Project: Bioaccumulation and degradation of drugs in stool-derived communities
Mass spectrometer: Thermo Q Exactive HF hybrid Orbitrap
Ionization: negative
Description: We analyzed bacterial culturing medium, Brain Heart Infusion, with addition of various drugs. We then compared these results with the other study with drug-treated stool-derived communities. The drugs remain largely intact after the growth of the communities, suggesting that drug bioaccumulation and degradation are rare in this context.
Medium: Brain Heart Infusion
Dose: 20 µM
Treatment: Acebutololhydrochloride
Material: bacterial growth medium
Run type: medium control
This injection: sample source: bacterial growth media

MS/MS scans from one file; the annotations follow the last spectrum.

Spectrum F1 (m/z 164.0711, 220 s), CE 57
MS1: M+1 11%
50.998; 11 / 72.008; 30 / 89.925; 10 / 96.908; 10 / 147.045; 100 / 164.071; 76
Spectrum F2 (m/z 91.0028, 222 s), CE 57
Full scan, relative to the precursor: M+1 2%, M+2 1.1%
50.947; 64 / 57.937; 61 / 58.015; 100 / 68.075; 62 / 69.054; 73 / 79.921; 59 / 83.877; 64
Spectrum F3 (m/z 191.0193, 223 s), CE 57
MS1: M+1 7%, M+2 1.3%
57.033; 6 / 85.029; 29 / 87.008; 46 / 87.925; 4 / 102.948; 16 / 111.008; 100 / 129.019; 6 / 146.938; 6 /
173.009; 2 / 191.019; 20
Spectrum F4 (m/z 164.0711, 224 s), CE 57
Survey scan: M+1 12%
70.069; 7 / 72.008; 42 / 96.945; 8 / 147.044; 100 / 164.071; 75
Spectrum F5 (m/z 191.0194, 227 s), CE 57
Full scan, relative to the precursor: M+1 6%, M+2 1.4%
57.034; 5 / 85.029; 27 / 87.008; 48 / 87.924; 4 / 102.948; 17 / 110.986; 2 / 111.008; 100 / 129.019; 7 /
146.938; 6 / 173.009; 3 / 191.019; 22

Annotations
F1 (164.0711): C9H10NO2-; most likely C9H11NO2 as [M-H]-. No structure assigned.
Peaks: 72.008: C2H2NO2- loss of C7H8; 147.045: C9H7O2- loss of NH3; 164.071: C9H10NO2- precursor
F2 (91.0028): Not annotated.
F3 (191.0193): [M-H]-, C6H8O7, O=C(O)CC(O)(CC(=O)O)C(=O)O, Citric acid [level 2] Stereochemistry is not determined.
Peaks: 57.033: C3H5O- loss of C3H2O6; 85.029: C4H5O2- loss of C2H2O5; 87.008: C3H3O3- loss of C3H4O4; 111.008: C5H3O3- loss of CH4O4; 129.019: C5H5O4- loss of CH2O3; 173.009: C6H5O6- loss of H2O; 191.019: C6H7O7- precursor
F4 (164.0711): C9H10NO2-; most likely C9H11NO2 as [M-H]-. No structure assigned. Confidence 0.96.
Candidates for C9H11NO2 [M-H]-, with the chance of each: Phenylalanine, NC(Cc1ccccc1)C(=O)O (0.16); other (0.84)
Peaks: 72.008: C2H2NO2- loss of C7H8; 147.044: C9H7O2- loss of NH3; 164.071: C9H10NO2- precursor
F5 (191.0194): Level 2: Citric acid | C6H8O7 | [M-H]- | O=C(O)C(O)(CC(=O)O)CC(=O)O.
Peaks: 57.034: C3H5O- loss of C3H2O6; 85.029: C4H5O2- loss of C2H2O5; 87.008: C3H3O3- loss of C3H4O4; 111.008: C5H3O3- loss of CH4O4; 129.019: C5H5O4- loss of CH2O3; 173.009: C6H5O6- loss of H2O; 191.019: C6H7O7- precursor
